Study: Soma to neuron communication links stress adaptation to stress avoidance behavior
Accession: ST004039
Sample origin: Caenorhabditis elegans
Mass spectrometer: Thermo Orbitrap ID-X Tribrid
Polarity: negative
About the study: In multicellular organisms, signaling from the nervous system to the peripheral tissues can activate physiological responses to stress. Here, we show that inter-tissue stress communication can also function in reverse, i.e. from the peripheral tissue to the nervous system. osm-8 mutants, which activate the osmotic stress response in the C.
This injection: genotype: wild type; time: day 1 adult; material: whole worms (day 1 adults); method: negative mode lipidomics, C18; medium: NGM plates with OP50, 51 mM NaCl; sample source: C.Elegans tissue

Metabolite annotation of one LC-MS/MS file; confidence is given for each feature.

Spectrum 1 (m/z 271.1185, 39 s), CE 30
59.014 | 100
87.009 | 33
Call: Composition C13H19O6-; not identified further. (p = 0.98).
Annotated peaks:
59.014 C2H3O2-
87.009 C3H3O3-

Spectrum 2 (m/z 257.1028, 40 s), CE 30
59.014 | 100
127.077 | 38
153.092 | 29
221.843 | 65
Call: Composition C12H17O6-; not identified further. (p = 0.91).
Annotated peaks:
59.014 C2H3O2-
127.077 C7H11O2-
153.092 C9H13O2-

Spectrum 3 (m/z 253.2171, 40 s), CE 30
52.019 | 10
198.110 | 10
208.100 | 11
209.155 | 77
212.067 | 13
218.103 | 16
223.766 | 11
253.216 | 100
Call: Composition C16H29O2-; not identified further. (p = 0.95).
Annotated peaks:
209.155 C13H21O2- (C3H8 lost)
253.216 C16H29O2- (precursor)

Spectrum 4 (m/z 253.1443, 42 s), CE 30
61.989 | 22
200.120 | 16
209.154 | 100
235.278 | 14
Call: Composition C14H21O4-; not identified further. (p = 1.00).
Annotated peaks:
209.154 C13H21O2- (CO2 lost)

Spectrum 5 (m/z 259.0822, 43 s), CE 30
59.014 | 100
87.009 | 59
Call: Composition C11H15O7-; not identified further. (p = 0.99).
Annotated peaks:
59.014 C2H3O2-
87.009 C3H3O3-

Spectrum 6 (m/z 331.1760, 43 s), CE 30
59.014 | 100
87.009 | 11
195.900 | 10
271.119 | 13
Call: Composition C16H27O7-; not identified further. (p = 0.98).
Annotated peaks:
59.014 C2H3O2-
87.009 C3H3O3-
271.119 C13H19O6- (C3H8O lost)

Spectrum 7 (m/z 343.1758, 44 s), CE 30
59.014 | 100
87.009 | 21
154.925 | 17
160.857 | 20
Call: Composition C17H27O7-; not identified further. (p = 0.91).
Annotated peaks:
59.014 C2H3O2-
87.009 C3H3O3-

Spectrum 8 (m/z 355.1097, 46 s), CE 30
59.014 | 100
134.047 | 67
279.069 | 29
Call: C13H24ClN2O5S-; most likely C13H24N2O5S as [M+Cl]-. No structure assigned. Likely class: Carboxylic acids and derivatives. Another ion of the same compound would help confirm this. (p = 0.93).
Annotated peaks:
59.014 C2H3O2-

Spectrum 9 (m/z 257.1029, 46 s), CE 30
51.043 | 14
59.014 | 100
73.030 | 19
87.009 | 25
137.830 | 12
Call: Composition C12H17O6-; not identified further. (p = 0.92).
Annotated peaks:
59.014 C2H3O2-
73.030 C3H5O2-
87.009 C3H3O3-

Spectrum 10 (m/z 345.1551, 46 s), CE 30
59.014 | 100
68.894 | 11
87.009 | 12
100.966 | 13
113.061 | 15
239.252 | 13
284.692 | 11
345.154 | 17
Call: Composition C16H25O8-; not identified further. (p = 0.97).
Annotated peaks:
59.014 C2H3O2-
87.009 C3H3O3-
113.061 C6H9O2-
345.154 C16H25O8- (precursor)

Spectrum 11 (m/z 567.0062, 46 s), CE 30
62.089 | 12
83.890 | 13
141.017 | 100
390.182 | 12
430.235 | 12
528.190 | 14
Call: No confident match or formula.

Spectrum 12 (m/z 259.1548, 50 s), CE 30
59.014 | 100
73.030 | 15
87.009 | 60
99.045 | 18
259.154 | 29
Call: Composition C13H23O5-; not identified further. (p = 0.99).
Annotated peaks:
59.014 C2H3O2-
73.030 C3H5O2-
87.009 C3H3O3-
99.045 C5H7O2-
259.154 C13H23O5- (precursor)

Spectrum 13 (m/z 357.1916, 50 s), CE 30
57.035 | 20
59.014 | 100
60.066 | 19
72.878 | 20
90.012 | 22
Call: Composition C18H29O7-; not identified further. (p = 0.91).
Annotated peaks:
57.035 C3H5O-
59.014 C2H3O2-

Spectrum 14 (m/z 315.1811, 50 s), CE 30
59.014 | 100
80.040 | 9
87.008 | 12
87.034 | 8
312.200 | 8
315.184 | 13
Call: Composition C16H27O6-; not identified further. (p = 0.90).
Annotated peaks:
59.014 C2H3O2-
87.008 C3H3O3-
315.184 C16H27O6- (precursor)

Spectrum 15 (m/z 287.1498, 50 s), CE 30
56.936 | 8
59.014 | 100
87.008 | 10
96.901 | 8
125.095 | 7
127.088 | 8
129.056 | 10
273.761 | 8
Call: Composition C14H23O6-; not identified further. (p = 0.96).
Annotated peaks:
59.014 C2H3O2-
87.008 C3H3O3-
129.056 C6H9O3-

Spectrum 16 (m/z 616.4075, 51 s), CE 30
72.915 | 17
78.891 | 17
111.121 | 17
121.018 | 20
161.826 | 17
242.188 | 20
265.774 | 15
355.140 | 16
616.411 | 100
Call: No confident match or formula.

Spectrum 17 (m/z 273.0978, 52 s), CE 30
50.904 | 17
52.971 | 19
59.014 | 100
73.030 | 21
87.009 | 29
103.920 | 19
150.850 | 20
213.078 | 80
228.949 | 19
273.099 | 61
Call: Composition C12H17O7-; not identified further. (p = 0.99).
Annotated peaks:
59.014 C2H3O2-
73.030 C3H5O2-
87.009 C3H3O3-
213.078 C10H13O5- (C2H4O2 lost)
273.099 C12H17O7- (precursor)

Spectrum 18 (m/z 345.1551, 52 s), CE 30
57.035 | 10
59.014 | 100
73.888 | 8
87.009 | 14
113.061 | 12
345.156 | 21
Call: Composition C16H25O8-; not identified further. (p = 0.97).
Annotated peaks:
57.035 C3H5O-
59.014 C2H3O2-
87.009 C3H3O3-
113.061 C6H9O2-
345.156 C16H25O8- (precursor)

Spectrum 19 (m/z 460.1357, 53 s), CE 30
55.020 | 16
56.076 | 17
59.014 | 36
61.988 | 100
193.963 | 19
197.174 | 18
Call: No confident match or formula.

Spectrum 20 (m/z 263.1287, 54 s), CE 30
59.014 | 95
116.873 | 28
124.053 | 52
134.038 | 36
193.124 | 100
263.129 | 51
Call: Composition C15H19O4-; not identified further. (p = 0.98).
Annotated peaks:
59.014 C2H3O2-
124.053 C7H8O2-•
134.038 C8H6O2-•
193.124 C12H17O2- (C3H2O2 lost)
263.129 C15H19O4- (precursor)

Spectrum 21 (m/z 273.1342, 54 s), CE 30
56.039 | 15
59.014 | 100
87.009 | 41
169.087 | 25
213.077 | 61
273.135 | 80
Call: Composition C13H21O6-; not identified further. (p = 0.99).
Annotated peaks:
59.014 C2H3O2-
87.009 C3H3O3-
169.087 C9H13O3-
213.077 C10H13O5- (C3H8O lost)
273.135 C13H21O6- (precursor)

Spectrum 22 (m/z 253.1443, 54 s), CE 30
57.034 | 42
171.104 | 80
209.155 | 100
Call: Composition C14H21O4-; not identified further. (p = 0.99).
Annotated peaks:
57.034 C3H5O-
209.155 C13H21O2- (CO2 lost)

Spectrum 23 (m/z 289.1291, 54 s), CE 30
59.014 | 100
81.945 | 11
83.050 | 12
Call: Composition C13H21O7-; not identified further. (p = 0.90).
Annotated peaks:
59.014 C2H3O2-
83.050 C5H7O-

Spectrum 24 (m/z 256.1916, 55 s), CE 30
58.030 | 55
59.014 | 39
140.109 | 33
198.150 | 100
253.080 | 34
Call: Composition C14H26NO3-; not identified further. (p = 0.91).
Annotated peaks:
58.030 C2H4NO-
59.014 C2H3O2-
140.109 C8H14NO-
198.150 C11H20NO2- (C3H6O lost)

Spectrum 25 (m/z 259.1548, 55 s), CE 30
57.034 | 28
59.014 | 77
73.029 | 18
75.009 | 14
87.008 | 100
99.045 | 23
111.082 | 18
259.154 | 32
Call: Composition C13H23O5-; not identified further. (p = 1.00).
Annotated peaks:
57.034 C3H5O-
59.014 C2H3O2-
73.029 C3H5O2-
75.009 C2H3O3-
87.008 C3H3O3-
99.045 C5H7O2-
111.082 C7H11O-
259.154 C13H23O5- (precursor)
